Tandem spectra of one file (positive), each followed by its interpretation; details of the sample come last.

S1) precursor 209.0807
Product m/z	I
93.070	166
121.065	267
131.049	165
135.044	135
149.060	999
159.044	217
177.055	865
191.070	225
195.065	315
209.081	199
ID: The ion is C11H13O4+. Elutes at 22 s.
Assigned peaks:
- 209.081: C11H13O4+ precursor
- 195.065: C10H11O4+ (CH2 lost)
- 191.070: C11H11O3+ (H2O lost)
- 177.055: C10H9O3+ (CH4O lost)
- 159.044: C10H7O2+ (CH6O2 lost)
- 149.060: C9H9O2+ (C2H4O2 lost)
- 135.044: C8H7O2+ (C3H6O2 lost)
- 131.049: C9H7O+ (C2H6O3 lost)
- 121.065: C8H9O+ (C3H4O3 lost)
- 93.070: C7H9+ (C4H4O4 lost)

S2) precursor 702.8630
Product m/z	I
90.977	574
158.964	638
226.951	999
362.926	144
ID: No confident match or formula. Elutes at 35 s.

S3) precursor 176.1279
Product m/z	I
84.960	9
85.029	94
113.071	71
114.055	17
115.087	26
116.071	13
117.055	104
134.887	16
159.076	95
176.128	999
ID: The ion is C8H18NO3+. Elutes at 38 s.
Assigned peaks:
- 176.128: C8H18NO3+ precursor
- 117.055: C5H9O3+ (C3H9N lost)
- 116.071: C5H10NO2+ (C3H8O lost)
- 114.055: C5H8NO2+ (C3H10O lost)
- 85.029: C4H5O2+ (C4H13NO lost)

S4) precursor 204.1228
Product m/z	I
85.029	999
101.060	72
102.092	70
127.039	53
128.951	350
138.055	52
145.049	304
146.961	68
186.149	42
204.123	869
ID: [M]+ of C9H18NO4: Acetylcarnitine, CC(=O)OC(CC(=O)O)C[N+](C)(C)C. Elutes at 38 s.
Chance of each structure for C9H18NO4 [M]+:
- Acetylcarnitine, CC(=O)OC(CC(=O)O)C[N+](C)(C)C (92%)
- other (8%)
Assigned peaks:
- 204.123: C9H18NO4+ precursor
- 145.049: C6H9O4+ (C3H9N lost)
- 138.055: C7H8NO2+ (C2H10O2 lost)
- 127.039: C6H7O3+ (C3H11NO lost)
- 102.092: C5H12NO+ (C4H6O3 lost)
- 101.060: C5H9O2+ (C4H9NO2 lost)
- 85.029: C4H5O2+ acylcarnitine marker

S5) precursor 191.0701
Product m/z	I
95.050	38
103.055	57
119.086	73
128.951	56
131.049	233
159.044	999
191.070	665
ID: The ion is C11H11O3+. Elutes at 39 s.
Assigned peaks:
- 191.070: C11H11O3+ precursor
- 159.044: C10H7O2+ (CH4O lost)
- 131.049: C9H7O+ (C2H4O2 lost)
- 119.086: C9H11+ (C2O3 lost)
- 103.055: C8H7+ (C3H4O3 lost)

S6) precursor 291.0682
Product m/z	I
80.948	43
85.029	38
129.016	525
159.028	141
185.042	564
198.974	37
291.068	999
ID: C9H16NaO9+; most likely C9H16O9 as [M+Na]+. No structure assigned. Elutes at 39 s.
Chance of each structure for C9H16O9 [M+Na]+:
- 2-(beta-mannosyl)-glyceric acid, O=C(O)C(CO)OC1OC(CO)C(O)C(O)C1O (16%)
- beta-mannosylglycerate, O=C(OC1OC(CO)C(O)C(O)C1O)C(O)CO (4%)
- other (80%)
Assigned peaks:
- 291.068: C9H16NaO9+ precursor
- 185.042: C6H10NaO5+ (C3H6O4 lost)
- 159.028: C4H8NaO5+ (C5H8O4 lost)
- 129.016: C3H6NaO4+ (C6H10O5 lost)
- 85.029: C4H5O2+

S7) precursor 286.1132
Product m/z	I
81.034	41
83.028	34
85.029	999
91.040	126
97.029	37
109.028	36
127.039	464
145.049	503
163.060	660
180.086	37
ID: C9H20NO9+; most likely C9H16O9 as [M+NH4]+. No structure assigned. Elutes at 40 s.
Assigned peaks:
- 163.060: C6H11O5+ (C3H9NO4 lost)
- 145.049: C6H9O4+ (C3H11NO5 lost)
- 127.039: C6H7O3+ (C3H13NO6 lost)
- 91.040: C3H7O3+ (C6H13NO6 lost)
- 85.029: C4H5O2+
- 81.034: C5H5O+

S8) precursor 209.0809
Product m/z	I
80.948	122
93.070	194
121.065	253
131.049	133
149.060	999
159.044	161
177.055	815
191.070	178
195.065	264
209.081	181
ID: The ion is C11H13O4+. Elutes at 47 s.
Assigned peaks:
- 209.081: C11H13O4+ precursor
- 195.065: C10H11O4+ (CH2 lost)
- 191.070: C11H11O3+ (H2O lost)
- 177.055: C10H9O3+ (CH4O lost)
- 159.044: C10H7O2+ (CH6O2 lost)
- 149.060: C9H9O2+ (C2H4O2 lost)
- 131.049: C9H7O+ (C2H6O3 lost)
- 121.065: C8H9O+ (C3H4O3 lost)
- 93.070: C7H9+ (C4H4O4 lost)

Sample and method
Sample origin: Stachytarpheta cayennensis
Acquired on: Q Exactive
Preparation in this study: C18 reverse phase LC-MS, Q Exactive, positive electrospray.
Extract: methanol-water (4:1)
Material: plant
Method: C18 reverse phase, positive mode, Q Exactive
Latitude and longitude as deposited: 21.65 N, 158.07 W
Dataset: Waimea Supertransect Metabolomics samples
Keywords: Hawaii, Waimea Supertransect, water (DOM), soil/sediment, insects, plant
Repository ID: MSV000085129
